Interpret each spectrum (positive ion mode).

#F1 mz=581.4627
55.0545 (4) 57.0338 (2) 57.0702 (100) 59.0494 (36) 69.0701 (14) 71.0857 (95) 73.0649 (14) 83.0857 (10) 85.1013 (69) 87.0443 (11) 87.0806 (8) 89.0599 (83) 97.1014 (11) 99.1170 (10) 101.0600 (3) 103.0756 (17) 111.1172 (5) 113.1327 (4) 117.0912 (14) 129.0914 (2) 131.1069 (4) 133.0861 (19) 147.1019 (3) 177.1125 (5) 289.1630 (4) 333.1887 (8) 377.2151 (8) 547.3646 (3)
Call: Likely formula C31H64O9 ([M+H]+, ion C31H65O9+). Retention time: 21.3 min.
Possible structures for C31H64O9 [M+H]+ (probability): 0.46 CCCCCCCCCCCCCCCOCCOCCOCCOCCOCCOCCOCCOCCO | 0.54 not listed
Peak formulas, by exact mass: 55.0545: C4H7+ | 57.0702: C4H9+ | 59.0494: C3H7O+ | 69.0701: C5H9+ | 71.0857: C5H11+ | 73.0649: C4H9O+ | 83.0857: C6H11+ | 85.1013: C6H13+ | 87.0443: C4H7O2+ | 87.0806: C5H11O+ | 97.1014: C7H13+ | 99.1170: C7H15+ | 103.0756: C5H11O2+ | 111.1172: C8H15+ | 113.1327: C8H17+ | 117.0912: C6H13O2+

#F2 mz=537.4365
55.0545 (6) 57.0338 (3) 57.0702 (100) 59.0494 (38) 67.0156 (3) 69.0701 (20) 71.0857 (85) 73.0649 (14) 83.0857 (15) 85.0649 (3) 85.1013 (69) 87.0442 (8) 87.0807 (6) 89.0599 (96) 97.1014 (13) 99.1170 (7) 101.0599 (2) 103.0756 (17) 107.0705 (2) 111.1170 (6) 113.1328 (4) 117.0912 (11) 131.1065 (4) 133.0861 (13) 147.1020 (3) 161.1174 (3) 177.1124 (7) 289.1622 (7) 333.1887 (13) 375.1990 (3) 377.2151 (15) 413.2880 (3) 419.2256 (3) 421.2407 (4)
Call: Likely formula C29H60O8 ([M+H]+, ion C29H61O8+). Retention time: 21.4 min.
Possible structures for C29H60O8 [M+H]+ (probability): 0.47 CCCCCCCCCCCCCCCOCCOCCOCCOCCOCCOCCOCCO | 0.04 CC(C)CCCC(C)CCCC(C)CCOCCOCCOCCOCCOCCOCCOCCO | 0.49 not listed
Peak formulas, by exact mass: 55.0545: C4H7+ | 57.0702: C4H9+ | 59.0494: C3H7O+ | 69.0701: C5H9+ | 71.0857: C5H11+ | 73.0649: C4H9O+ | 83.0857: C6H11+ | 85.1013: C6H13+ | 87.0442: C4H7O2+ | 87.0807: C5H11O+ | 97.1014: C7H13+ | 99.1170: C7H15+ | 103.0756: C5H11O2+ | 111.1170: C8H15+ | 117.0912: C6H13O2+

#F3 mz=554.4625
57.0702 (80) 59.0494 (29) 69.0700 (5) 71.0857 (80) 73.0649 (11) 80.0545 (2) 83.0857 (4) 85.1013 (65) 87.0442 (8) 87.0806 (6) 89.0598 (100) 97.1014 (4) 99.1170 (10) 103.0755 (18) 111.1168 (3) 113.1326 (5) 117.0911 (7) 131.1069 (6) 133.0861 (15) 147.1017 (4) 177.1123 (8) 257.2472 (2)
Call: Likely formula C29H60O8 ([M+NH4]+, ion C29H64NO8+). Likely class: Organooxygen compounds. Retention time: 21.4 min.
Possible structures for C29H60O8 [M+NH4]+ (probability): 0.24 CCCCCCCCCCCCOCC(C)OCC(C)OCC(C)OCCOCCOCCOCCO | 0.08 CCCCCCCCCCCCCOCC(C)OCC(C)OCCOCCOCCOCCOCCO | 0.06 CCCCCCCCCCCCCCOCC(C)OCCOCCOCCOCCOCCOCCO | 0.06 CCCCCCCCCCCCCCCOCCOCCOCCOCCOCCOCCOCCO | 0.04 CCCCCCCCCCCOCC(C)OCC(C)OCC(C)OCC(C)OCCOCCOCCO (in silico) | 0.52 not listed
Peak formulas, by exact mass: 57.0702: C4H9+ | 59.0494: C3H7O+ | 69.0700: C5H9+ | 71.0857: C5H11+ | 73.0649: C4H9O+ | 83.0857: C6H11+ | 85.1013: C6H13+ | 87.0442: C4H7O2+ | 87.0806: C5H11O+ | 97.1014: C7H13+ | 99.1170: C7H15+ | 103.0755: C5H11O2+ | 113.1326: C8H17+ | 117.0911: C6H13O2+ | 131.1069: C7H15O2+

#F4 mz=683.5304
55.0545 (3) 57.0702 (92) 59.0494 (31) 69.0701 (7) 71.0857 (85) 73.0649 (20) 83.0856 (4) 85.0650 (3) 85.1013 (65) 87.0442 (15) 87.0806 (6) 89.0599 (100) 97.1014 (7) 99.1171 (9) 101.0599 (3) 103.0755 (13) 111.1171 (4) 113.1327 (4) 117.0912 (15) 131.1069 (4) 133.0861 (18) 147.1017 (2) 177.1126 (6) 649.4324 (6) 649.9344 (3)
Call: Likely formula C36H74O11 ([M+H]+, ion C36H75O11+). Retention time: 21.5 min.
Possible structures for C36H74O11 [M+H]+ (probability): 0.49 CCCCCCCCCCCCCCCCOCCOCCOCCOCCOCCOCCOCCOCCOCCOCCO | 0.03 CCCCCCCCCCCCCCOCC(C)OCC(C)OCCOCCOCCOCCOCCOCCOCCOCCO (in silico) | 0.48 not listed
Peak formulas, by exact mass: 57.0702: C4H9+ | 59.0494: C3H7O+ | 69.0701: C5H9+ | 71.0857: C5H11+ | 73.0649: C4H9O+ | 83.0856: C6H11+ | 85.1013: C6H13+ | 87.0442: C4H7O2+ | 87.0806: C5H11O+ | 89.0599: C4H9O2+ | 97.1014: C7H13+ | 99.1171: C7H15+ | 103.0755: C5H11O2+ | 113.1327: C8H17+ | 117.0912: C6H13O2+ | 133.0861: C6H13O3+ | 177.1126: C8H17O4+

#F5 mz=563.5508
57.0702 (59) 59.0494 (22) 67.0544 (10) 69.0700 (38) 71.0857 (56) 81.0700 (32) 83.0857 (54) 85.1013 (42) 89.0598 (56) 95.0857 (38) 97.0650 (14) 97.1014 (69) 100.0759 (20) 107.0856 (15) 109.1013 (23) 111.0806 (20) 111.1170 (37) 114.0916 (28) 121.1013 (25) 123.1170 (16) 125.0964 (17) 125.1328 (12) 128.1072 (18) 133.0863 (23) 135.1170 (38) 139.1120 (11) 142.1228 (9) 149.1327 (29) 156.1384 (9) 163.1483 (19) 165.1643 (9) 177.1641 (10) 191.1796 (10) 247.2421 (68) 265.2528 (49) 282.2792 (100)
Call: The ion is C36H71N2O2+. Likely class: Fatty Acyls. Retention time: 21.5 min.
Peak formulas, by exact mass: 57.0702: C4H9+ | 59.0494: C3H7O+ | 67.0544: C5H7+ | 69.0700: C5H9+ | 71.0857: C5H11+ | 81.0700: C6H9+ | 83.0857: C6H11+ | 85.1013: C6H13+ | 95.0857: C7H11+ | 97.0650: C6H9O+ | 97.1014: C7H13+ | 100.0759: C5H10NO+ | 107.0856: C8H11+ | 109.1013: C8H13+ | 111.0806: C7H11O+ | 111.1170: C8H15+ | 114.0916: C6H12NO+ | 121.1013: C9H13+ | 123.1170: C9H15+ | 125.0964: C8H13O+ | 125.1328: C9H17+ | 128.1072: C7H14NO+ | 135.1170: C10H15+ | 139.1120: C9H15O+ | 142.1228: C8H16NO+ | 149.1327: C11H17+ | 156.1384: C9H18NO+ | 163.1483: C12H19+ | 165.1643: C12H21+ | 177.1641: C13H21+ | 191.1796: C14H23+ | 247.2421: C18H31+ | 265.2528: C18H33O+ | 282.2792: C18H36NO+

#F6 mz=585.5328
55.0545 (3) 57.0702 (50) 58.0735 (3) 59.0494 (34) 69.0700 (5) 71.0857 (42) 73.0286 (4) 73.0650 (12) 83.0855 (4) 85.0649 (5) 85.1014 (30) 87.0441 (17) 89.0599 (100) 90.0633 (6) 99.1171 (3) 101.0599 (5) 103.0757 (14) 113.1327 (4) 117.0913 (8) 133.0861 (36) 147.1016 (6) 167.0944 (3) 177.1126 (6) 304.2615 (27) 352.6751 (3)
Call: The ion is C36H70N2NaO2+. This ion alone may not settle the call. Retention time: 21.5 min.
Peak formulas, by exact mass: 57.0702: C4H9+ | 59.0494: C3H7O+ | 69.0700: C5H9+ | 71.0857: C5H11+ | 73.0286: C3H5O2+ | 73.0650: C4H9O+ | 85.0649: C5H9O+ | 85.1014: C6H13+ | 87.0441: C4H7O2+ | 101.0599: C5H9O2+ | 103.0757: C5H11O2+ | 117.0913: C6H13O2+ | 304.2615: C18H35NNaO+

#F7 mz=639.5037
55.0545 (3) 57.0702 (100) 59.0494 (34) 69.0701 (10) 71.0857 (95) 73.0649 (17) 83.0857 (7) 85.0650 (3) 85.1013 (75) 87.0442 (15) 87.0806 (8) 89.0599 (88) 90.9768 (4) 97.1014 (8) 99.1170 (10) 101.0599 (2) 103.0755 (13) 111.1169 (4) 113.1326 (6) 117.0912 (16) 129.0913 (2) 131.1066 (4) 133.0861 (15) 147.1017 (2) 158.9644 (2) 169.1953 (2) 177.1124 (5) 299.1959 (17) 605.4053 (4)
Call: Likely formula C34H70O10 ([M+H]+, ion C34H71O10+). Retention time: 21.5 min.
Possible structures for C34H70O10 [M+H]+ (probability): 0.10 CCCCCCCCCCCCOCC(C)OCC(C)OCC(C)OCC(C)OCCOCCOCCOCCOCCO | 0.04 CCCCCCCCCCCCCCCCOCCOCCOCCOCCOCCOCCOCCOCCOCCO | 0.86 not listed
Peak formulas, by exact mass: 57.0702: C4H9+ | 59.0494: C3H7O+ | 69.0701: C5H9+ | 71.0857: C5H11+ | 73.0649: C4H9O+ | 83.0857: C6H11+ | 85.1013: C6H13+ | 87.0442: C4H7O2+ | 87.0806: C5H11O+ | 97.1014: C7H13+ | 99.1170: C7H15+ | 103.0755: C5H11O2+ | 113.1326: C8H17+ | 117.0912: C6H13O2+

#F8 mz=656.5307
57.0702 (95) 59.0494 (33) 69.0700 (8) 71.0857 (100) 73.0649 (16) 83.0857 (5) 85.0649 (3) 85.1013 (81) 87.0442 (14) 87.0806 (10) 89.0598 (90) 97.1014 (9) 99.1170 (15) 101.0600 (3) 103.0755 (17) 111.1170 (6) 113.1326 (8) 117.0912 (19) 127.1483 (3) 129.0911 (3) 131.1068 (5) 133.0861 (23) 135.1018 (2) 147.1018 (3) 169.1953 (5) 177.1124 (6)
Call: Likely formula C34H70O10 ([M+NH4]+, ion C34H74NO10+). Retention time: 21.5 min.
Possible structures for C34H70O10 [M+NH4]+ (probability): 0.26 CCCCCCCCCCCCOCC(C)OCC(C)OCC(C)OCC(C)OCCOCCOCCOCCOCCO | 0.06 CCCCCCCCCCCCCOCC(C)OCC(C)OCC(C)OCCOCCOCCOCCOCCOCCO | 0.68 not listed
Peak formulas, by exact mass: 57.0702: C4H9+ | 59.0494: C3H7O+ | 69.0700: C5H9+ | 71.0857: C5H11+ | 73.0649: C4H9O+ | 83.0857: C6H11+ | 85.1013: C6H13+ | 87.0442: C4H7O2+ | 87.0806: C5H11O+ | 97.1014: C7H13+ | 99.1170: C7H15+ | 103.0755: C5H11O2+ | 111.1170: C8H15+ | 113.1326: C8H17+ | 117.0912: C6H13O2+ | 131.1068: C7H15O2+ | 169.1953: C12H25+

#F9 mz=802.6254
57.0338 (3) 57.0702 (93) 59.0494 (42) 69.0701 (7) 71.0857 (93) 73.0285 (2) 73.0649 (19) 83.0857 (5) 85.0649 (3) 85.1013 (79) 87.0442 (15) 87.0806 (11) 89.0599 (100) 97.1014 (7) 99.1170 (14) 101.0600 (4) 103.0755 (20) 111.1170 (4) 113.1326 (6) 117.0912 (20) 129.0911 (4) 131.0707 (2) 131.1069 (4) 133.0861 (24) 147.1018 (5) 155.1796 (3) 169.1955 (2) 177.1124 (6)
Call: Likely formula C41H84O13 ([M+NH4]+, ion C41H88NO13+). Likely class: Organooxygen compounds. Retention time: 21.5 min.
Possible structures for C41H84O13 [M+NH4]+ (probability): 0.14 CCCCCCCCCCCCOCC(C)OCC(C)OCC(C)OCC(C)OCC(C)OCCOCCOCCOCCOCCOCCOCCO (in silico) | 0.86 not listed
Peak formulas, by exact mass: 57.0702: C4H9+ | 59.0494: C3H7O+ | 69.0701: C5H9+ | 71.0857: C5H11+ | 73.0649: C4H9O+ | 83.0857: C6H11+ | 85.1013: C6H13+ | 87.0442: C4H7O2+ | 87.0806: C5H11O+ | 89.0599: C4H9O2+ | 97.1014: C7H13+ | 99.1170: C7H15+ | 103.0755: C5H11O2+ | 113.1326: C8H17+ | 117.0912: C6H13O2+ | 131.1069: C7H15O2+ | 133.0861: C6H13O3+ | 147.1018: C7H15O3+ | 177.1124: C8H17O4+

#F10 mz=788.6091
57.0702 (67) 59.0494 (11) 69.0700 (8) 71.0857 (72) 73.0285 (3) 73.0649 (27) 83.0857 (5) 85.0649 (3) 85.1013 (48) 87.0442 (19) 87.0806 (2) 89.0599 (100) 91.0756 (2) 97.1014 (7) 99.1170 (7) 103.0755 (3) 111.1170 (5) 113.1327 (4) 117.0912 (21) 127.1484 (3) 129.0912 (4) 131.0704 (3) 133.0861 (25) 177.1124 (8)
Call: Likely formula C40H82O13 ([M+NH4]+, ion C40H86NO13+). Retention time: 21.6 min.
Possible structures for C40H82O13 [M+NH4]+ (probability): 0.17 CCCCCCCCCCCCOCC(C)OCC(C)OCC(C)OCC(C)OCCOCCOCCOCCOCCOCCOCCOCCO (in silico) | 0.03 CCCCCCCCCCCCCCCCOCCOCCOCCOCCOCCOCCOCCOCCOCCOCCOCCOCCO | 0.80 not listed
Peak formulas, by exact mass: 57.0702: C4H9+ | 59.0494: C3H7O+ | 69.0700: C5H9+ | 71.0857: C5H11+ | 73.0649: C4H9O+ | 83.0857: C6H11+ | 85.1013: C6H13+ | 87.0442: C4H7O2+ | 89.0599: C4H9O2+ | 97.1014: C7H13+ | 99.1170: C7H15+ | 111.1170: C8H15+ | 113.1327: C8H17+ | 117.0912: C6H13O2+ | 133.0861: C6H13O3+ | 177.1124: C8H17O4+

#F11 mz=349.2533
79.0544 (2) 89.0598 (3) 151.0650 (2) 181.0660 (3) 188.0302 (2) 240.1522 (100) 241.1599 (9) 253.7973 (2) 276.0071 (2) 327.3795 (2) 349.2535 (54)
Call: Formula only (level 4): ion C25H33O+; adduct uncertain. Retention time: 21.6 min.
Peak formulas, by exact mass: 240.1522: C17H20O+• | 241.1599: C17H21O+ | 349.2535: C25H33O+ precursor

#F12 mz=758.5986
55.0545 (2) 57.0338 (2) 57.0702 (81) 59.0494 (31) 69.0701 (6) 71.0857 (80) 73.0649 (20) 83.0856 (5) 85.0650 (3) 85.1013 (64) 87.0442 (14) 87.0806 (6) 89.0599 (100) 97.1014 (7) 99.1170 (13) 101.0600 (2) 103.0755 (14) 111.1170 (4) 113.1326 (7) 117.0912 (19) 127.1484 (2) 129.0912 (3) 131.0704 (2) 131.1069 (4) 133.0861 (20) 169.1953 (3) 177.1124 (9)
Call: Likely formula C39H80O12 ([M+NH4]+, ion C39H84NO12+). Retention time: 21.7 min.
Possible structures for C39H80O12 [M+NH4]+ (probability): 0.49 CCCCCCCCCCCCOCC(C)OCC(C)OCC(C)OCC(C)OCC(C)OCCOCCOCCOCCOCCOCCO | 0.51 not listed
Peak formulas, by exact mass: 57.0702: C4H9+ | 59.0494: C3H7O+ | 69.0701: C5H9+ | 71.0857: C5H11+ | 73.0649: C4H9O+ | 83.0856: C6H11+ | 85.1013: C6H13+ | 87.0442: C4H7O2+ | 87.0806: C5H11O+ | 89.0599: C4H9O2+ | 97.1014: C7H13+ | 99.1170: C7H15+ | 103.0755: C5H11O2+ | 111.1170: C8H15+ | 113.1326: C8H17+ | 117.0912: C6H13O2+ | 131.1069: C7H15O2+ | 133.0861: C6H13O3+ | 177.1124: C8H17O4+

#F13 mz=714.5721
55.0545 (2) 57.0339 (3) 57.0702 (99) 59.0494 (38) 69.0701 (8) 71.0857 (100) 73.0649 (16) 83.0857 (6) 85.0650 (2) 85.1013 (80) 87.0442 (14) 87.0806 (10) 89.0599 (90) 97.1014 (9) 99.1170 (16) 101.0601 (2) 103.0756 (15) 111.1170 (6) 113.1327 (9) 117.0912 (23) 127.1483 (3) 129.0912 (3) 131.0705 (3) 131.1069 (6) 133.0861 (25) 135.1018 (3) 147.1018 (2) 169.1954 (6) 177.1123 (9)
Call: Likely formula C37H76O11 ([M+NH4]+, ion C37H80NO11+). Retention time: 21.7 min.
Peak formulas, by exact mass: 57.0702: C4H9+ | 59.0494: C3H7O+ | 69.0701: C5H9+ | 71.0857: C5H11+ | 73.0649: C4H9O+ | 83.0857: C6H11+ | 85.1013: C6H13+ | 87.0442: C4H7O2+ | 87.0806: C5H11O+ | 97.1014: C7H13+ | 99.1170: C7H15+ | 103.0756: C5H11O2+ | 111.1170: C8H15+ | 113.1327: C8H17+ | 117.0912: C6H13O2+ | 131.1069: C7H15O2+ | 169.1954: C12H25+

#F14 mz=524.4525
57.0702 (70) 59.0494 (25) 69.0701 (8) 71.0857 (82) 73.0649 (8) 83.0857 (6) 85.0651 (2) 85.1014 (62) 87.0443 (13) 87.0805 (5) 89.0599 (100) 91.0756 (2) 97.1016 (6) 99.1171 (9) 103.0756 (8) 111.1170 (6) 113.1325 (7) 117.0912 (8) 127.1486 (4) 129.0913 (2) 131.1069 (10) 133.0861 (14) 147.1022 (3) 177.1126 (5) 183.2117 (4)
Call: Likely formula C28H58O7 ([M+NH4]+, ion C28H62NO7+). Likely class: Organooxygen compounds. Retention time: 21.9 min.
Possible structures for C28H58O7 [M+NH4]+ (probability): 0.21 CCCCCCCCCCCCCOCC(C)OCC(C)OCC(C)OCCOCCOCCO | 0.79 not listed
Peak formulas, by exact mass: 57.0702: C4H9+ | 59.0494: C3H7O+ | 69.0701: C5H9+ | 71.0857: C5H11+ | 73.0649: C4H9O+ | 83.0857: C6H11+ | 85.1014: C6H13+ | 87.0443: C4H7O2+ | 87.0805: C5H11O+ | 97.1016: C7H13+ | 99.1171: C7H15+ | 103.0756: C5H11O2+ | 111.1170: C8H15+ | 113.1325: C8H17+ | 117.0912: C6H13O2+ | 131.1069: C7H15O2+

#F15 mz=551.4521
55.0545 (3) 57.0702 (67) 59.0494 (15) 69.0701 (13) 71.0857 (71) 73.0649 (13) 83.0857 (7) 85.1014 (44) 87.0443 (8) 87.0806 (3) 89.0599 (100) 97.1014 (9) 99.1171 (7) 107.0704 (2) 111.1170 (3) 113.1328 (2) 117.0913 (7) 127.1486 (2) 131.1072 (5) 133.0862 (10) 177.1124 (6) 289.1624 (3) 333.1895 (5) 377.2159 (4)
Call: Likely formula C30H62O8 ([M+H]+, ion C30H63O8+). Likely class: Organooxygen compounds. Retention time: 21.9 min.
Possible structures for C30H62O8 [M+H]+ (probability): 0.30 CCCCCCCCCCCCCCCCOCCOCCOCCOCCOCCOCCOCCO | 0.70 not listed
Peak formulas, by exact mass: 57.0702: C4H9+ | 59.0494: C3H7O+ | 69.0701: C5H9+ | 71.0857: C5H11+ | 73.0649: C4H9O+ | 83.0857: C6H11+ | 85.1014: C6H13+ | 87.0443: C4H7O2+ | 97.1014: C7H13+ | 99.1171: C7H15+ | 117.0913: C6H13O2+ | 131.1072: C7H15O2+

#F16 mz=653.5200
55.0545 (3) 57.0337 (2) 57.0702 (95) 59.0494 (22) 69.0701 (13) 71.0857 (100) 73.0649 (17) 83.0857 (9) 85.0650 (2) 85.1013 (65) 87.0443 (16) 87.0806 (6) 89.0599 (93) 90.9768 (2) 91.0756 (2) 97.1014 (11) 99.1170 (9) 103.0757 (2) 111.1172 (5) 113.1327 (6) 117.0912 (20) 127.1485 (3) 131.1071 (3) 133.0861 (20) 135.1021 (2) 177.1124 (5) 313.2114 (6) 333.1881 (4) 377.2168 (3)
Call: The ion is C35H73O10+. Retention time: 22.0 min.
Peak formulas, by exact mass: 57.0702: C4H9+ | 59.0494: C3H7O+ | 69.0701: C5H9+ | 71.0857: C5H11+ | 73.0649: C4H9O+ | 83.0857: C6H11+ | 85.1013: C6H13+ | 87.0443: C4H7O2+ | 87.0806: C5H11O+ | 97.1014: C7H13+ | 99.1170: C7H15+ | 111.1172: C8H15+ | 113.1327: C8H17+ | 117.0912: C6H13O2+

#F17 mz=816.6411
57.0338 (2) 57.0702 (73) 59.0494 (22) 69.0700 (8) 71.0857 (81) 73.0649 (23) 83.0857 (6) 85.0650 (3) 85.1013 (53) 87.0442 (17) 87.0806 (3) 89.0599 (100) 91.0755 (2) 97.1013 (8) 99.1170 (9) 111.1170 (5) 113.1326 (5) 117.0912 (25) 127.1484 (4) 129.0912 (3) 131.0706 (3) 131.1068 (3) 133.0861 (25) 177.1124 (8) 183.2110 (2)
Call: Likely formula C42H86O13 ([M+NH4]+, ion C42H90NO13+). Likely class: Organooxygen compounds. Retention time: 22.0 min.
Possible structures for C42H86O13 [M+NH4]+ (probability): 0.49 CCCCCCCCCCCCCCCCCCOCCOCCOCCOCCOCCOCCOCCOCCOCCOCCOCCOCCO | 0.51 not listed
Peak formulas, by exact mass: 57.0702: C4H9+ | 59.0494: C3H7O+ | 69.0700: C5H9+ | 71.0857: C5H11+ | 73.0649: C4H9O+ | 83.0857: C6H11+ | 85.1013: C6H13+ | 87.0442: C4H7O2+ | 89.0599: C4H9O2+ | 97.1013: C7H13+ | 99.1170: C7H15+ | 111.1170: C8H15+ | 113.1326: C8H17+ | 117.0912: C6H13O2+ | 133.0861: C6H13O3+ | 177.1124: C8H17O4+

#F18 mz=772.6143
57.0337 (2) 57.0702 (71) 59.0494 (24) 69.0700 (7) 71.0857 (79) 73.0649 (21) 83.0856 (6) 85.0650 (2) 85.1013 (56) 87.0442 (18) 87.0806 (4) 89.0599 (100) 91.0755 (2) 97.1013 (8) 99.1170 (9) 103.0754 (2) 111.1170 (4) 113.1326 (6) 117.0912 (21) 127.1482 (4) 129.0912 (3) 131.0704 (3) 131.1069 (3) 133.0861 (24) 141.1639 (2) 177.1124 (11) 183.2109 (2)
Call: Likely formula C40H82O12 ([M+NH4]+, ion C40H86NO12+). Retention time: 22.1 min.
Possible structures for C40H82O12 [M+NH4]+ (probability): 0.57 CCCCCCCCCCCCCCCCCCOCCOCCOCCOCCOCCOCCOCCOCCOCCOCCOCCO | 0.43 not listed
Peak formulas, by exact mass: 57.0702: C4H9+ | 59.0494: C3H7O+ | 69.0700: C5H9+ | 71.0857: C5H11+ | 73.0649: C4H9O+ | 83.0856: C6H11+ | 85.1013: C6H13+ | 87.0442: C4H7O2+ | 87.0806: C5H11O+ | 89.0599: C4H9O2+ | 97.1013: C7H13+ | 99.1170: C7H15+ | 111.1170: C8H15+ | 113.1326: C8H17+ | 117.0912: C6H13O2+ | 127.1482: C9H19+ | 133.0861: C6H13O3+ | 177.1124: C8H17O4+

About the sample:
Acquired on: Q Exactive HF
Method: LC-HRMS Q Exactive HF, positive mode
Material: river surface water
Extract: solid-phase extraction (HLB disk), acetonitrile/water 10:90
Setting: river, Luxembourg monitoring
Data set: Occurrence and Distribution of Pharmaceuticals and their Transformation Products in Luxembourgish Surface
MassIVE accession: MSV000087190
